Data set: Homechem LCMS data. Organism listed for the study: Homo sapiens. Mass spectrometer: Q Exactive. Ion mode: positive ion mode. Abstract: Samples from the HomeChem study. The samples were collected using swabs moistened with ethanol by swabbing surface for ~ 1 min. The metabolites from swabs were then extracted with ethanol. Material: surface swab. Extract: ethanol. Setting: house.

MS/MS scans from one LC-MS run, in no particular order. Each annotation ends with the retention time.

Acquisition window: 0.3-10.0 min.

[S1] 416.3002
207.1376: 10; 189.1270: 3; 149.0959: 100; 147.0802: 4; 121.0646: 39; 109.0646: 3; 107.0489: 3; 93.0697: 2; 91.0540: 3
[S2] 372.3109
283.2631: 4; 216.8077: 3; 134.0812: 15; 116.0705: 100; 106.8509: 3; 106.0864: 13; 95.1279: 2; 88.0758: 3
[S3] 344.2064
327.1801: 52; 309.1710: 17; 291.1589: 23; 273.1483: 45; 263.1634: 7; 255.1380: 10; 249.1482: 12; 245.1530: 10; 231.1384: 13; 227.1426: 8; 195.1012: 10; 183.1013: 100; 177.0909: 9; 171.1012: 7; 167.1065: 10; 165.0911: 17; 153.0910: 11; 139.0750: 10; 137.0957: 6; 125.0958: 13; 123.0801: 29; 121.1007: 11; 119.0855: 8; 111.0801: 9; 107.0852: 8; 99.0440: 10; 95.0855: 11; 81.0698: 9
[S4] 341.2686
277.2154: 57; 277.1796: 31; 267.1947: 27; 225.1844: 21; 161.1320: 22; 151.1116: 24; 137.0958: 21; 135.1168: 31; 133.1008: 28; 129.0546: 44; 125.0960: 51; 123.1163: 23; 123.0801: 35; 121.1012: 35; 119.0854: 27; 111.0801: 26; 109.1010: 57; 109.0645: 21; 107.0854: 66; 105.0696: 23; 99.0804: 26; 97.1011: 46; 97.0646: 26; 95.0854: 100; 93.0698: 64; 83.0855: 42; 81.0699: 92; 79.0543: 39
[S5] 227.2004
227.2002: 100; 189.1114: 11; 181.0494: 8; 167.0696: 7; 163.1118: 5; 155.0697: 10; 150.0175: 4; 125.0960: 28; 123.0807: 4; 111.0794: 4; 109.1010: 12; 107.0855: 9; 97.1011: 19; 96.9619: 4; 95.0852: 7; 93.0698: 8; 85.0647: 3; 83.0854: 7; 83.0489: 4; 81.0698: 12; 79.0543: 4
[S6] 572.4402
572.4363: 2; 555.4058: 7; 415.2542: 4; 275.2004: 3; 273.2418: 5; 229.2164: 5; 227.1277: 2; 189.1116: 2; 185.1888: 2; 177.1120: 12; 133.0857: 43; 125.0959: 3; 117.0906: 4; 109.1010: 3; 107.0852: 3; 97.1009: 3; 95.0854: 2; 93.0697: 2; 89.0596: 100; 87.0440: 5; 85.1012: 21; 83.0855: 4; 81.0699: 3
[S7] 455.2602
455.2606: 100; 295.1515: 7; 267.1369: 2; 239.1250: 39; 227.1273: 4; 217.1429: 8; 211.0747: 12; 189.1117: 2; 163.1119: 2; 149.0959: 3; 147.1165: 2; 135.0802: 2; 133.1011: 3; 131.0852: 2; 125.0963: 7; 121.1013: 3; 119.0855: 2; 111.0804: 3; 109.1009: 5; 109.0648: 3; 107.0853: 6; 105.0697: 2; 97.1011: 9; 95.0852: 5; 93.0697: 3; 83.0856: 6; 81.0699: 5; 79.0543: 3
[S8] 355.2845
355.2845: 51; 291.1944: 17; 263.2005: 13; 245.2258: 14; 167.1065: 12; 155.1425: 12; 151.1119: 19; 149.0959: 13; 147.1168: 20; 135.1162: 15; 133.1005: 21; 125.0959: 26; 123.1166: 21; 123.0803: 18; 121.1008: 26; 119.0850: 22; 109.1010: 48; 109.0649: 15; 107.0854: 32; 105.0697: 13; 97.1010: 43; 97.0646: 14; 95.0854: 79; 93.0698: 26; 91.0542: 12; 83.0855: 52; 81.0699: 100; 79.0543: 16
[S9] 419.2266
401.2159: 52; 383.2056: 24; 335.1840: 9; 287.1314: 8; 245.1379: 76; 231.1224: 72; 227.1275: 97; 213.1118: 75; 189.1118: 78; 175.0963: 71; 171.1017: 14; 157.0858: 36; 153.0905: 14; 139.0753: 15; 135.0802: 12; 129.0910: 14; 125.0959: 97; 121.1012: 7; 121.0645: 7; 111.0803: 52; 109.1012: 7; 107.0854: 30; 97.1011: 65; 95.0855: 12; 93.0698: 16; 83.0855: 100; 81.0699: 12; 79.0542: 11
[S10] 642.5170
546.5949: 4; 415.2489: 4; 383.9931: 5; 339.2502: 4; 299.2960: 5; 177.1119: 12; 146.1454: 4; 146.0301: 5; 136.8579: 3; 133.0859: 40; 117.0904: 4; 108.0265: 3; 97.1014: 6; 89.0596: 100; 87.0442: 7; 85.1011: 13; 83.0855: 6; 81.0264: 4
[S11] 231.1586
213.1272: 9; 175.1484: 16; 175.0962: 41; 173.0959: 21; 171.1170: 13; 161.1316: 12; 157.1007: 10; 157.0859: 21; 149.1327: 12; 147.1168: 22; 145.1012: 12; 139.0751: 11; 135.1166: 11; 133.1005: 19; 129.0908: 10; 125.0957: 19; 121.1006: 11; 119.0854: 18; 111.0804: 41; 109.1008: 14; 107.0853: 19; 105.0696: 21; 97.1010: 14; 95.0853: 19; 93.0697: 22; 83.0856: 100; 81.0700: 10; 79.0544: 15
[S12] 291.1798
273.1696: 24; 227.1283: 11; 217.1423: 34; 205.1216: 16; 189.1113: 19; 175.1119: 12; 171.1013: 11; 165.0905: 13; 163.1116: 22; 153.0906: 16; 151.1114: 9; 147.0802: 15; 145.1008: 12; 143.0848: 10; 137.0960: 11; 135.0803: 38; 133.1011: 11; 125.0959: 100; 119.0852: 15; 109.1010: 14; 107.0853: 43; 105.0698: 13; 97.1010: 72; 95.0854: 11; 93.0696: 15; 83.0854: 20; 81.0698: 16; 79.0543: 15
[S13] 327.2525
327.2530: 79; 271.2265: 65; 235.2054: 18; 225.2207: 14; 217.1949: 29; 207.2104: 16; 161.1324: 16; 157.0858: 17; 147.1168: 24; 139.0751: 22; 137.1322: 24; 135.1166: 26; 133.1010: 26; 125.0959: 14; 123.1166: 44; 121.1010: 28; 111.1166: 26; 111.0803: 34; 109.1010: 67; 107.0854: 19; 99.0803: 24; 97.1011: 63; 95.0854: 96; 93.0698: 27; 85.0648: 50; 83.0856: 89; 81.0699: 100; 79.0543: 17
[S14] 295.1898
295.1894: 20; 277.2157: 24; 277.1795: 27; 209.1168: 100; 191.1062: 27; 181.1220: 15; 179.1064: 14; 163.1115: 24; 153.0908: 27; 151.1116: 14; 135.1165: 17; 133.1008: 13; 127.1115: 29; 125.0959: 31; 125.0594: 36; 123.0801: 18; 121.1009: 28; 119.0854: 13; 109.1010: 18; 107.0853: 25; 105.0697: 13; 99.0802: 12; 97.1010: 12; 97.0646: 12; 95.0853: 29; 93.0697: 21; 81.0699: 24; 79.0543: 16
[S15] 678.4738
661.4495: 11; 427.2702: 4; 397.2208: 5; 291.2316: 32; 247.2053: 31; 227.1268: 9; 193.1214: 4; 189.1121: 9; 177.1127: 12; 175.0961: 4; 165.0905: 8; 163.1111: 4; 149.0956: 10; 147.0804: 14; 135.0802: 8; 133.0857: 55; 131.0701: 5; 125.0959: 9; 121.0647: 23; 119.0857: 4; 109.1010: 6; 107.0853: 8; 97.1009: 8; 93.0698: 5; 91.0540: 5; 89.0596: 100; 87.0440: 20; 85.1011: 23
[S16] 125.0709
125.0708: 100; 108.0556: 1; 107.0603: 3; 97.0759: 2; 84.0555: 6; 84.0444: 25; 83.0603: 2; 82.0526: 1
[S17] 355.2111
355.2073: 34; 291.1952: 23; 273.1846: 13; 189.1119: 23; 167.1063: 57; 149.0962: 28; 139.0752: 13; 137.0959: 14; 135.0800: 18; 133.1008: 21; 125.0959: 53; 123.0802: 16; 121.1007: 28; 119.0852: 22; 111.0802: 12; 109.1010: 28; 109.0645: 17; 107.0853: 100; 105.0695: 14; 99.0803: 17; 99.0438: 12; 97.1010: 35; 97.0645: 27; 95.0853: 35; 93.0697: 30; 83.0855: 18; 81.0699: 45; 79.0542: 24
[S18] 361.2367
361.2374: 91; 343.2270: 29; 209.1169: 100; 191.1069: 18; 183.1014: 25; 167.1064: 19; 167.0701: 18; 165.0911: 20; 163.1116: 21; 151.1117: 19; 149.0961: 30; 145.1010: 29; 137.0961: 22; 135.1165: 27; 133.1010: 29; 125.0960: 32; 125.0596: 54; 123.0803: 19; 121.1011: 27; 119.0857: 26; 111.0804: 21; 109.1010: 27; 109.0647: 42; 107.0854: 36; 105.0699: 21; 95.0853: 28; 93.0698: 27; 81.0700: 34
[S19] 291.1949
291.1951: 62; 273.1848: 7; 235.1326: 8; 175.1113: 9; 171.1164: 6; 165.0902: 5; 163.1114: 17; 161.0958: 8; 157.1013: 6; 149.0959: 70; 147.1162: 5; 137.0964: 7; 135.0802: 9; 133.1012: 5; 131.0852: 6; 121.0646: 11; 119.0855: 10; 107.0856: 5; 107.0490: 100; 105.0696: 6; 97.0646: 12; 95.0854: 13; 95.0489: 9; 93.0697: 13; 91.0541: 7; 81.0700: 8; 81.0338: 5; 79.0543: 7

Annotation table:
S1 (416.3002): Tentative composition C22H42NO6+. Retention 337 s.
S2 (372.3109): The ion is C21H42NO4+. Retention 432 s.
S3 (344.2064): Likely formula C17H26O6 ([M+NH4]+, ion C17H30NO6+). Retention 229 s.
S4 (341.2686): Likely formula C20H36O4 ([M+H]+, ion C20H37O4+). Retention 306 s.
S5 (227.2004): The ion is C14H27O2+. Retention 379 s.
S6 (572.4402): Likely formula C28H58O10 ([M+NH4]+, ion C28H62NO10+). Class: Organooxygen compounds. Retention 351 s.
Chance of each structure for C28H58O10 [M+NH4]+: CCCCCCCCCCOCCOCCOCCOCCOCCOCCOCCOCCOCCO, p=46%; CC(C)CCCCCCCOCCOCCOCCOCCOCCOCCOCCOCCOCCO, p=5%; other, p=49%
S7 (455.2602): The ion is C22H40NaO8+. Another ion of the same compound would help confirm this. Retention 302 s.
S8 (355.2845): The ion is C21H39O4+. Retention 309 s.
S9 (419.2266): Tentative composition C20H35O9+. Another ion of the same compound would help confirm this. Retention 244 s.
S10 (642.5170): Likely formula C33H68O10 ([M+NH4]+, ion C33H72NO10+). Class: Organooxygen compounds. Retention 450 s.
Chance of each structure for C33H68O10 [M+NH4]+: CCCCCCCCCCCCCCCOCCOCCOCCOCCOCCOCCOCCOCCOCCO, p=51%; other, p=49%
S11 (231.1586): Likely formula C12H22O4 ([M+H]+, ion C12H23O4+). Retention 317 s.
S12 (291.1798): Likely formula C14H26O6 ([M+H]+, ion C14H27O6+). Retention 240 s.
S13 (327.2525): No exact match. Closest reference: FA 18:1;O2 ([M+H-H2O]+ 297.2424), shifted by +30.0106 (+CH2O). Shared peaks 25, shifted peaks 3. Ion formula C19H35O4+. The formula is firmer than the structure. Retention 329 s.
S14 (295.1898): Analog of Walleminone (C=C1CC(O)C(O)C(C)C(=O)CC2C1CC2(C)C); mass difference +42.0106, +C2H2O. (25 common, 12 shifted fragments) So [M+H]+ of C17H26O4. Treat the relationship as a lead only. Retention 282 s.
S15 (678.4738): Level 3: related to the [M+NH4]+ ion of Nonoxynol-9, CCCCCCCCCc1ccc(OCCOCCOCCOCCOCCOCCOCCOCCOCCO)cc1, with +C2H4O (+44.0262 Da). 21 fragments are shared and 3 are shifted. Likely C35H64O11, observed as [M+NH4]+. The scaffold is a hypothesis. Retention 379 s.
S16 (125.0709): The ion is C6H9N2O+. Class: Diazines. Retention 582 s.
S17 (355.2111): The ion is C19H31O6+. Retention 280 s.
S18 (361.2367): The ion is C22H33O4+. Retention 262 s.
S19 (291.1949): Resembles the [M+H-H2O]+ spectrum of FA 18:3;O (m/z 277.2162); the precursor differs by +O -H2. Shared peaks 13, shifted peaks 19. That gives C18H27O3+. Likely change: CH2 oxidized to a carbonyl. The formula is firmer than the structure. Retention 392 s.
